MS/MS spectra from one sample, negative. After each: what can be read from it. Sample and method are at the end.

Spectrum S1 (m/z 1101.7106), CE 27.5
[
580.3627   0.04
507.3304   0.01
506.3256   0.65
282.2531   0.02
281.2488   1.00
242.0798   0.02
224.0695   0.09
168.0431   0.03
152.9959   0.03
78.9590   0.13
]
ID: Not annotated.

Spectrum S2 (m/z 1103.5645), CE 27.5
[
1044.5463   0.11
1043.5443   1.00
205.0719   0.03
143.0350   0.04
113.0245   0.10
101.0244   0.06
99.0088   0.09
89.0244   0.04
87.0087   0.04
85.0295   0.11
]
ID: Likely formula C52H84O21 ([M+CH3COO]-, ion C54H87O23-).
Peaks: 1043.5443 C52H83O21- loss of C2H4O2 | 113.0245 C5H5O3- | 101.0244 C4H5O3- | 99.0088 C4H3O3- | 89.0244 C3H5O3- | 87.0087 C3H3O3- | 85.0295 C4H5O2-

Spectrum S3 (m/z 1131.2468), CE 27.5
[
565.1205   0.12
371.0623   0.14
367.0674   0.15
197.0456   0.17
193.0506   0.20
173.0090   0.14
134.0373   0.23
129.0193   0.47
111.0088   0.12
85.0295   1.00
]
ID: The ion is C50H51O30-.
Peaks: 371.0623 C15H15O11- | 367.0674 C16H15O10- | 197.0456 C9H9O5- | 193.0506 C10H9O4- | 173.0090 C6H5O6- | 134.0373 C8H6O2-• | 129.0193 C5H5O4- | 111.0088 C5H3O3- | 85.0295 C4H5O2-

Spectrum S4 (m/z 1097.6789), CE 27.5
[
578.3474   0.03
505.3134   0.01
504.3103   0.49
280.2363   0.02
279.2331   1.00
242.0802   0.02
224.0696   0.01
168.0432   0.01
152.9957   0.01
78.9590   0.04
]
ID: Unknown.

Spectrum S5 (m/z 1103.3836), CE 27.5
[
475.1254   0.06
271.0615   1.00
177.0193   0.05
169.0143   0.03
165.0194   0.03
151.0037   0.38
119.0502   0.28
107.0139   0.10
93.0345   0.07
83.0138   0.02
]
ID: Unassigned.

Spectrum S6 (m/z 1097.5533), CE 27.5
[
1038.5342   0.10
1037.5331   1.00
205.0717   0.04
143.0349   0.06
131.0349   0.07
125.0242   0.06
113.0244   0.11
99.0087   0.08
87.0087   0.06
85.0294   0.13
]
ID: The ion is C55H85O22-.
Peaks: 1037.5331 C53H81O20- loss of C2H4O2 | 205.0717 C8H13O6- | 143.0349 C6H7O4- | 131.0349 C5H7O4- | 125.0242 C6H5O3- | 113.0244 C5H5O3- | 99.0087 C4H3O3- | 87.0087 C3H3O3- | 85.0294 C4H5O2-

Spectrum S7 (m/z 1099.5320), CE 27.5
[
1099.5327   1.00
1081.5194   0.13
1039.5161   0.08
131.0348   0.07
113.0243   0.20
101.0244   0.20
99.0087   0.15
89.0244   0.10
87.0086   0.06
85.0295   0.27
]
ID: Likely formula C54H84O23 ([M-H]-, ion C54H83O23-).
Peaks: 1099.5327 C54H83O23- precursor | 1081.5194 C54H81O22- loss of H2O | 131.0348 C5H7O4- | 113.0243 C5H5O3- | 101.0244 C4H5O3- | 99.0087 C4H3O3- | 89.0244 C3H5O3- | 87.0086 C3H3O3- | 85.0295 C4H5O2-

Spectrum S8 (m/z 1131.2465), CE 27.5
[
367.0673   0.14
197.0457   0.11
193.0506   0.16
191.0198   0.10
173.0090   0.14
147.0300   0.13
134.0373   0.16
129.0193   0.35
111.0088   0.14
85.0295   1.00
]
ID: The ion is C50H51O30-.
Peaks: 367.0673 C16H15O10- | 197.0457 C9H9O5- | 193.0506 C10H9O4- | 191.0198 C6H7O7- | 173.0090 C6H5O6- | 147.0300 C5H7O5- | 134.0373 C8H6O2-• | 129.0193 C5H5O4- | 111.0088 C5H3O3- | 85.0295 C4H5O2-

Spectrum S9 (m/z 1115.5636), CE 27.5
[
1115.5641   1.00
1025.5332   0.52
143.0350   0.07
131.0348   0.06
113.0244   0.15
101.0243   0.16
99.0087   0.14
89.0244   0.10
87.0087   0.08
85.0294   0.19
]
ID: Likely formula C55H88O23 ([M-H]-, ion C55H87O23-).
Peaks: 1115.5641 C55H87O23- precursor | 1025.5332 C52H81O20- loss of C3H6O3 | 143.0350 C6H7O4- | 131.0348 C5H7O4- | 113.0244 C5H5O3- | 101.0243 C4H5O3- | 99.0087 C4H3O3- | 89.0244 C3H5O3- | 87.0087 C3H3O3- | 85.0294 C4H5O2-

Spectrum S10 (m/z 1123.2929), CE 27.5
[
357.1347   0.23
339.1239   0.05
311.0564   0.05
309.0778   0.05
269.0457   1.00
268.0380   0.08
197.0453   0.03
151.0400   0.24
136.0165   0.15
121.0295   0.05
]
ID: No confident match or formula.

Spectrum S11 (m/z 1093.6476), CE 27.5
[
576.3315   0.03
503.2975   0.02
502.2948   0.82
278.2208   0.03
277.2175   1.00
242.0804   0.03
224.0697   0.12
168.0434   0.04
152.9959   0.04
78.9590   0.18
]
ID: Not annotated.

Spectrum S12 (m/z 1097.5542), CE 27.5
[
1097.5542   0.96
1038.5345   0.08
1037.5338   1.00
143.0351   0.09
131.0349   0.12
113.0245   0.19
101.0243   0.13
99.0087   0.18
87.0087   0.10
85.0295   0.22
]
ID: The ion is C55H85O22-.
Peaks: 1097.5542 C55H85O22- precursor | 1037.5338 C53H81O20- loss of C2H4O2 | 143.0351 C6H7O4- | 131.0349 C5H7O4- | 113.0245 C5H5O3- | 101.0243 C4H5O3- | 99.0087 C4H3O3- | 87.0087 C3H3O3- | 85.0295 C4H5O2-

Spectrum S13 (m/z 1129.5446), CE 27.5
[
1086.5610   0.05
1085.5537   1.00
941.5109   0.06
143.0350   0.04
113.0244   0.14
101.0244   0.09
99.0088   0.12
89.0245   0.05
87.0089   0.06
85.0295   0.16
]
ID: Likely formula C55H86O24 ([M-H]-, ion C55H85O24-).
Peaks: 1085.5537 C54H85O22- loss of CO2 | 941.5109 C48H77O18- loss of C7H8O6 | 143.0350 C6H7O4- | 113.0244 C5H5O3- | 101.0244 C4H5O3- | 99.0088 C4H3O3- | 89.0245 C3H5O3- | 87.0089 C3H3O3- | 85.0295 C4H5O2-

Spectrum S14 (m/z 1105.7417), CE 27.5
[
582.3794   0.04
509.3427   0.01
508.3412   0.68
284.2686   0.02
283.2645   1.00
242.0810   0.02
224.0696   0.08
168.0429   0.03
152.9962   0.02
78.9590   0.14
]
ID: No confident match or formula.

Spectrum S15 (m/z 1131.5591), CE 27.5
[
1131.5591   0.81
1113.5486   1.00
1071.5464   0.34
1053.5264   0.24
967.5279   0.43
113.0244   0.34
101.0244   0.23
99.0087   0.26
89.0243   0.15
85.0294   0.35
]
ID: Likely formula C55H88O24 ([M-H]-, ion C55H87O24-).
Peaks: 1131.5591 C55H87O24- precursor | 1113.5486 C55H85O23- loss of H2O | 1053.5264 C53H81O21- loss of C2H6O3 | 113.0244 C5H5O3- | 101.0244 C4H5O3- | 99.0087 C4H3O3- | 89.0243 C3H5O3- | 85.0294 C4H5O2-

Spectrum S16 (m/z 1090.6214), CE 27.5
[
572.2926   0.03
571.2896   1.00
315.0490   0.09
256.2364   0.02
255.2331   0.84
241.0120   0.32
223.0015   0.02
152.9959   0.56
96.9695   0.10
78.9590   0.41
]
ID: Unassigned.

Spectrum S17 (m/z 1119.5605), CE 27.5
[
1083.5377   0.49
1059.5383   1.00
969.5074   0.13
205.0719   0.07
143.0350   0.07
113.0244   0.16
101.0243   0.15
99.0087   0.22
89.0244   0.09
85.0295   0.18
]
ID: The ion is C54H87O24-.
Peaks: 1083.5377 C54H83O22- loss of 2 H2O | 1059.5383 C52H83O22- loss of C2H4O2 | 205.0719 C8H13O6- | 143.0350 C6H7O4- | 113.0244 C5H5O3- | 101.0243 C4H5O3- | 99.0087 C4H3O3- | 89.0244 C3H5O3- | 85.0295 C4H5O2-

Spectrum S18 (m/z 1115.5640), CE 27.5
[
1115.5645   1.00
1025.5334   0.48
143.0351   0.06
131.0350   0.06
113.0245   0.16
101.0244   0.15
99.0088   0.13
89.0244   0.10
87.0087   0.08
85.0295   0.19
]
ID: Likely formula C55H88O23 ([M-H]-, ion C55H87O23-).
Peaks: 1115.5645 C55H87O23- precursor | 1025.5334 C52H81O20- loss of C3H6O3 | 143.0351 C6H7O4- | 131.0350 C5H7O4- | 113.0245 C5H5O3- | 101.0244 C4H5O3- | 99.0088 C4H3O3- | 89.0244 C3H5O3- | 87.0087 C3H3O3- | 85.0295 C4H5O2-

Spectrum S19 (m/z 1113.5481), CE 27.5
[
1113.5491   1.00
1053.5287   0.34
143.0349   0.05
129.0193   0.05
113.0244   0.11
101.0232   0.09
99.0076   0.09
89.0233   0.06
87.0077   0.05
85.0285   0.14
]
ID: The ion is C55H85O23-.
Peaks: 1113.5491 C55H85O23- precursor | 1053.5287 C53H81O21- loss of C2H4O2 | 143.0349 C6H7O4- | 129.0193 C5H5O4- | 113.0244 C5H5O3- | 89.0233 C3H5O3- | 87.0077 C3H3O3- | 85.0285 C4H5O2-

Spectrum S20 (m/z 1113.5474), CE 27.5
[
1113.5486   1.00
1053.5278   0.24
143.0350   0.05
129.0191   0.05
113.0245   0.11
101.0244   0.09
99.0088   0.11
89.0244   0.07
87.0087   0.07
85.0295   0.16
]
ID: The ion is C55H85O23-.
Peaks: 1113.5486 C55H85O23- precursor | 1053.5278 C53H81O21- loss of C2H4O2 | 143.0350 C6H7O4- | 129.0191 C5H5O4- | 113.0245 C5H5O3- | 101.0244 C4H5O3- | 99.0088 C4H3O3- | 89.0244 C3H5O3- | 87.0087 C3H3O3- | 85.0295 C4H5O2-

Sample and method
Study organism: Glycine max
MS platform: Q Exactive
Title: Reference metabolome of Glycine max, several tissues, redundant spectra removed
